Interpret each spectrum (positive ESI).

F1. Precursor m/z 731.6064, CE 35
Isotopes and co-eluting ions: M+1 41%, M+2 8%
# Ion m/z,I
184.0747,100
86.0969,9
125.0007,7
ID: SM 36:1;O2, C41H83N2O6P, [M+H]+; sphingomyelin by its class-specific fragments. Only the total of carbons and double bonds is known. Elutes at 7.5 min.
Fragment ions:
- 86.0969 C5H12N+
- 125.0007 C2H6O4P+
- 184.0747 C12H10NO+

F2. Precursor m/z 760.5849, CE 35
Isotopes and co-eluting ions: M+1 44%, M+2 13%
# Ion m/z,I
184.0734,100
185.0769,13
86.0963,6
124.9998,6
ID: [M+H]+ of PC 34:1, C42H82NO8P (rule-based lipid annotation). Sum composition; the individual chains are not resolved. Elutes at 7.5 min.
Fragment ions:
- 86.0963 C5H12N+
- 124.9998 C2H6O4P+
- 184.0734 C5H15NO4P+

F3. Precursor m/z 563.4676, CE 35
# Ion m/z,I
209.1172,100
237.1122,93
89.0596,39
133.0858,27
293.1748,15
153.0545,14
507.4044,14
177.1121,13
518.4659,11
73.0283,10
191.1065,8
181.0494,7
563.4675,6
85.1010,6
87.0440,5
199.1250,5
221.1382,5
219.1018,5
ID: C35H63O5+; most likely C35H62O5 as [M+H]+. No structure assigned. Elutes at 7.5 min.
Fragment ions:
- 73.0283 C3H5O2+
- 85.1010 C6H13+
- 87.0440 C4H7O2+
- 153.0545 C8H9O3+
- 181.0494 C9H9O4+
- 191.1065 C12H15O2+
- 209.1172 C12H17O3+
- 219.1018 C13H15O3+
- 237.1122 C13H17O4+
- 293.1748 C17H25O4+
- 507.4044 C31H55O5+ (loss of C4H8)
- 563.4675 precursor

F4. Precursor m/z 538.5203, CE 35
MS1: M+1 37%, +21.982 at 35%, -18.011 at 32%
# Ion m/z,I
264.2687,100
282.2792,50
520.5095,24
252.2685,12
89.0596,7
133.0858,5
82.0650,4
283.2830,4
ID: [M+H]+ of Cer 18:1;O2/16:0, C34H67NO3 (rule-based lipid annotation). Elutes at 7.6 min.
Fragment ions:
- 82.0650 C5H8N+
- 252.2685 C17H34N+
- 264.2687 C18H34N+
- 282.2792 C18H36NO+
- 520.5095 C34H66NO2+ (loss of H2O)

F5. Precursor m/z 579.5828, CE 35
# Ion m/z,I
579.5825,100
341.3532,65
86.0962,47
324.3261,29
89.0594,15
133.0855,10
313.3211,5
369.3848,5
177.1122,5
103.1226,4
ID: C37H75N2O2+; most likely C37H74N2O2 as [M+H]+. No structure assigned. Elutes at 7.7 min.
Fragment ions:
- 86.0962 C5H12N+
- 103.1226 C5H15N2+
- 313.3211 C19H41N2O+
- 324.3261 C21H42NO+
- 341.3532 C21H45N2O+
- 369.3848 C23H49N2O+
- 579.5825 precursor
Candidates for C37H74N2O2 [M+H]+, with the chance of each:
- CCCCCCCCCCCCCCCC(=O)NCCCCCNC(=O)CCCCCCCCCCCCCCC (in silico): 0.19
- not listed: 0.81

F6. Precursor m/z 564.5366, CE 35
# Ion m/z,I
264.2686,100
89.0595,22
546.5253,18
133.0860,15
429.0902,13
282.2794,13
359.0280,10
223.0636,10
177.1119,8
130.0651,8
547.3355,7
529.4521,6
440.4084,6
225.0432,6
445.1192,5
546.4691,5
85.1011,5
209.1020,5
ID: Level 3: Cer 18:1;O2/18:1 | C36H69NO3 | [M+H]+. Double-bond positions are not determined. Elutes at 7.7 min.
Fragment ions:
- 85.1011 C6H13+
- 130.0651 C9H8N+
- 264.2686 C18H34N+
- 282.2794 C18H36NO+
- 440.4084 C27H54NO3+
- 546.5253 C36H68NO2+ (loss of H2O)

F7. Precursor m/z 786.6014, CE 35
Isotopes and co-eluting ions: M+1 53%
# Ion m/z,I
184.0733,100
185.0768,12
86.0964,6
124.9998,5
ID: Composition C44H85NO8P+; not identified further. Elutes at 7.6 min.
Fragment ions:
- 86.0964 C5H12N+
- 124.9998 C2H6O4P+
- 184.0733 C5H15NO4P+

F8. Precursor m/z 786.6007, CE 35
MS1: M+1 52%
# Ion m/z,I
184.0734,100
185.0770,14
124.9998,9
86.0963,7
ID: phosphatidylcholine; PC 36:2; C44H84NO8P; [M+H]+. Elutes at 7.6 min.
Fragment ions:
- 86.0963 C5H12N+
- 124.9998 C2H6O4P+
- 184.0734 C5H15NO4P+

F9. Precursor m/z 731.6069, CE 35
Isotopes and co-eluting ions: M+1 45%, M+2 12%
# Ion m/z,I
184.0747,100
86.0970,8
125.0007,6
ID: Composition C41H84N2O6P+; not identified further. Elutes at 7.5 min.
Fragment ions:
- 86.0970 C5H12N+
- 125.0007 C2H6O4P+
- 184.0747 C12H10NO+

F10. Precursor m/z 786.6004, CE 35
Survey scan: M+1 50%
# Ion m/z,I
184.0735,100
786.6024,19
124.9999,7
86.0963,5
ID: Lipid: PC 36:2 (C44H84NO8P, [M+H]+). Only the total of carbons and double bonds is known. Elutes at 7.7 min.
Fragment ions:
- 86.0963 C5H12N+
- 124.9999 C2H6O4P+
- 184.0735 C5H15NO4P+
- 786.6024 precursor

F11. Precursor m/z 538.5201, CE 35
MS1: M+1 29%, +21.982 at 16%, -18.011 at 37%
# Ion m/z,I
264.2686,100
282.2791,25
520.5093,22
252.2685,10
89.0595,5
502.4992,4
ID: Fragments are those of a ceramide. Mass fits Cer 18:1;O2/16:0, C34H67NO3, as [M+H]+. Double-bond positions are not determined. Elutes at 7.6 min.
Fragment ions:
- 252.2685 C17H34N+
- 264.2686 C18H34N+
- 282.2791 C18H36NO+
- 502.4992 C34H64NO+ (loss of 2 H2O)
- 520.5093 C34H66NO2+ (loss of H2O)

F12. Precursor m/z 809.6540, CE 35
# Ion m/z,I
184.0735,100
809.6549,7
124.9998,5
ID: C47H90N2O6P+; most likely C47H89N2O6P as [M+H]+. No structure assigned. Class: Sphingolipids. Elutes at 7.7 min.
Fragment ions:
- 124.9998 C2H6O4P+
- 184.0735 C5H15NO4P+
- 809.6549 precursor

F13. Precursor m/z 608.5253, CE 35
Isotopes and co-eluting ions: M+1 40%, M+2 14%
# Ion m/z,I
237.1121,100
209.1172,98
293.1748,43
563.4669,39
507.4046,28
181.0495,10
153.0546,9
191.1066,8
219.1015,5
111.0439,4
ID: Best ion formula, uncertain: C37H70NO5+. Elutes at 7.5 min.
Fragment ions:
- 111.0439 C6H7O2+
- 153.0546 C8H9O3+
- 181.0495 C9H9O4+
- 191.1066 C12H15O2+
- 209.1172 C12H17O3+
- 219.1015 C13H15O3+
- 237.1121 C13H17O4+
- 293.1748 C17H25O4+
- 507.4046 C31H55O5+
- 563.4669 C35H63O5+ (loss of C2H7N)

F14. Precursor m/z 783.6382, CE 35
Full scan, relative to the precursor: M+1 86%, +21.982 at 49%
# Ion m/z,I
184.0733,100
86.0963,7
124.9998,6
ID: Lipid: SM 40:3;O2 (C45H87N2O6P, [M+H]+). Sum composition; the individual chains are not resolved. Elutes at 7.6 min.
Fragment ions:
- 86.0963 C5H12N+
- 124.9998 C2H6O4P+
- 184.0733 C5H15NO4P+

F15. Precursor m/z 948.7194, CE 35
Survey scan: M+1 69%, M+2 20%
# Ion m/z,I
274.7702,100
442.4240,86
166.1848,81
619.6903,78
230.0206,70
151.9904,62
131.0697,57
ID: Unknown. Elutes at 7.5 min.

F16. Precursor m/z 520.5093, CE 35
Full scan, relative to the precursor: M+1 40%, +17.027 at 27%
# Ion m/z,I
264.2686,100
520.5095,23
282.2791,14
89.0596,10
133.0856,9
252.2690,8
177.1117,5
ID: Composition C34H66NO2+; not identified further. Elutes at 7.6 min.
Fragment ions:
- 252.2690 C17H34N+
- 264.2686 C18H34N+
- 282.2791 C18H36NO+
- 520.5095 precursor

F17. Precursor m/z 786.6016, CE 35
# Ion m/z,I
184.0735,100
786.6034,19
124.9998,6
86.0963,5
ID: Composition C44H85NO8P+; not identified further. Elutes at 7.8 min.
Fragment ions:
- 86.0963 C5H12N+
- 124.9998 C2H6O4P+
- 184.0735 C5H15NO4P+
- 786.6034 precursor

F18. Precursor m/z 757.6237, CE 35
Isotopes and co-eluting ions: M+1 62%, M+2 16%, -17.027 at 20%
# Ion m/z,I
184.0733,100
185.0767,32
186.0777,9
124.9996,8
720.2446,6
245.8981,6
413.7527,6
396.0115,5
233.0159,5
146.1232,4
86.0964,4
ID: Level 3: SM 38:2;O2 | C43H85N2O6P | [M+H]+. Only the total of carbons and double bonds is known. Elutes at 7.6 min.
Fragment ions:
- 86.0964 C5H12N+
- 124.9996 C2H6O4P+
- 184.0733 C5H15NO4P+

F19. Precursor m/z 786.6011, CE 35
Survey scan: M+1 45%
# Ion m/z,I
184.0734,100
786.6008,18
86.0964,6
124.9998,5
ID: Composition C44H85NO8P+; not identified further. Elutes at 7.5 min.
Fragment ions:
- 86.0964 C5H12N+
- 124.9998 C2H6O4P+
- 184.0734 C5H15NO4P+
- 786.6008 precursor

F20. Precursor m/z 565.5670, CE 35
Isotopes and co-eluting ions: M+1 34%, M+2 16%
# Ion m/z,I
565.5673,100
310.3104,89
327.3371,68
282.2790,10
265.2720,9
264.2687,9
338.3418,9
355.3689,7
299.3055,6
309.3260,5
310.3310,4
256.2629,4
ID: C36H73N2O2+; most likely C36H72N2O2 as [M+H]+. No structure assigned. Elutes at 7.8 min.
Fragment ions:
- 256.2629 C16H34NO+
- 264.2687 C18H34N+
- 282.2790 C18H36NO+
- 299.3055 C18H39N2O+
- 309.3260 C20H41N2+
- 310.3104 C20H40NO+
- 327.3371 C20H43N2O+
- 338.3418 C22H44NO+
- 355.3689 C22H47N2O+
- 565.5673 precursor
Candidates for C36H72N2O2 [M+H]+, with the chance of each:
- N-[4-(hexadecanoylamino)butyl]hexadecanamide, CCCCCCCCCCCCCCCC(=O)NCCCCNC(=O)CCCCCCCCCCCCCCC: 0.45
- N-[2-(hexadecanoylamino)ethyl]octadecanamide, CCCCCCCCCCCCCCCCCC(=O)NCCNC(=O)CCCCCCCCCCCCCCC: 0.05
- not listed: 0.50

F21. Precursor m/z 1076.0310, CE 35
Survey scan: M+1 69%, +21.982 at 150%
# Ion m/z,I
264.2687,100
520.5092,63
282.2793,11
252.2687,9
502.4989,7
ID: Composition C68H135N2O6+; not identified further. Elutes at 7.8 min.
Fragment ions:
- 252.2687 C17H34N+
- 264.2687 C18H34N+
- 282.2793 C18H36NO+
- 502.4989 C34H64NO+

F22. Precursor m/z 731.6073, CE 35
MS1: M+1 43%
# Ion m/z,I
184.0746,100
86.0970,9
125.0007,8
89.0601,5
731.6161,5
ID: sphingomyelin; SM 36:1;O2; C41H83N2O6P; [M+H]+. Elutes at 7.6 min.
Fragment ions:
- 86.0970 C5H12N+
- 125.0007 C2H6O4P+

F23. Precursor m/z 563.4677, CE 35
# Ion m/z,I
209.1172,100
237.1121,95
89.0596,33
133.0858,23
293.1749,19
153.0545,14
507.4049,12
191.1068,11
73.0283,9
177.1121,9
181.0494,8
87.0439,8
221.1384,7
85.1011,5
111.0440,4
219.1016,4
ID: C35H63O5+; most likely C35H62O5 as [M+H]+. No structure assigned. Elutes at 7.6 min.
Fragment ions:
- 73.0283 C3H5O2+
- 85.1011 C6H13+
- 87.0439 C4H7O2+
- 111.0440 C6H7O2+
- 153.0545 C8H9O3+
- 181.0494 C9H9O4+
- 191.1068 C12H15O2+
- 209.1172 C12H17O3+
- 219.1016 C13H15O3+
- 237.1121 C13H17O4+
- 293.1749 C17H25O4+
- 507.4049 C31H55O5+ (loss of C4H8)

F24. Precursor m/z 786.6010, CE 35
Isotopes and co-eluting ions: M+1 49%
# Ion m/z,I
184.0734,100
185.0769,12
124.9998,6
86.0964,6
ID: Composition C44H85NO8P+; not identified further. Elutes at 7.5 min.
Fragment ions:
- 86.0964 C5H12N+
- 124.9998 C2H6O4P+
- 184.0734 C5H15NO4P+

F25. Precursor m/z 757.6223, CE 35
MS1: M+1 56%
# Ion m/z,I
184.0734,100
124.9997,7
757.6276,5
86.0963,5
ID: [M+H]+ of SM 38:2;O2, C43H85N2O6P (rule-based lipid annotation). Elutes at 7.6 min.
Fragment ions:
- 86.0963 C5H12N+
- 124.9997 C2H6O4P+
- 184.0734 C5H15NO4P+
- 757.6276 precursor

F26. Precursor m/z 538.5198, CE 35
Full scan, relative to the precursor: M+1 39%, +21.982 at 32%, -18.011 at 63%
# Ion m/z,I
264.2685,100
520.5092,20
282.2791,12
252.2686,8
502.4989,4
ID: [M+H]+ of Cer 18:1;O2/16:0, C34H67NO3 (rule-based lipid annotation). Double-bond positions are not determined. Elutes at 7.7 min.
Fragment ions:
- 252.2686 C17H34N+
- 264.2685 C18H34N+
- 282.2791 C18H36NO+
- 502.4989 C34H64NO+ (loss of 2 H2O)
- 520.5092 C34H66NO2+ (loss of H2O)

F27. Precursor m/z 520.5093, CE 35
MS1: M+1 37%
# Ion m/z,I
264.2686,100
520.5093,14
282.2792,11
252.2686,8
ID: Composition C34H66NO2+; not identified further. Elutes at 7.7 min.
Fragment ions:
- 252.2686 C17H34N+
- 264.2686 C18H34N+
- 282.2792 C18H36NO+
- 520.5093 precursor

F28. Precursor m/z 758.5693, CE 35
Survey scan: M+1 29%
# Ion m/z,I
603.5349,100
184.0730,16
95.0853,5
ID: Composition C42H81NO8P+; not identified further. Elutes at 7.7 min.
Fragment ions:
- 95.0853 C7H11+
- 184.0730 C5H15NO4P+
- 603.5349 C39H71O4+

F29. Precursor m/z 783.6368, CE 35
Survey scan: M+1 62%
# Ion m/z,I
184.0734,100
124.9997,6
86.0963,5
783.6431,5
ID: Lipid: SM 40:3;O2 (C45H87N2O6P, [M+H]+). Elutes at 7.6 min.
Fragment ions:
- 86.0963 C5H12N+
- 124.9997 C2H6O4P+
- 184.0734 C5H15NO4P+
- 783.6431 precursor

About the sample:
Organism: Homo sapiens
Acquired on: Obitrap ID-X Tribrid
Time: 834 days post-mortem
Clinical group: deceased body donor
Method: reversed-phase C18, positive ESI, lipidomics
Decomposition stage: Skeletonised
Material: tibial bone
Project: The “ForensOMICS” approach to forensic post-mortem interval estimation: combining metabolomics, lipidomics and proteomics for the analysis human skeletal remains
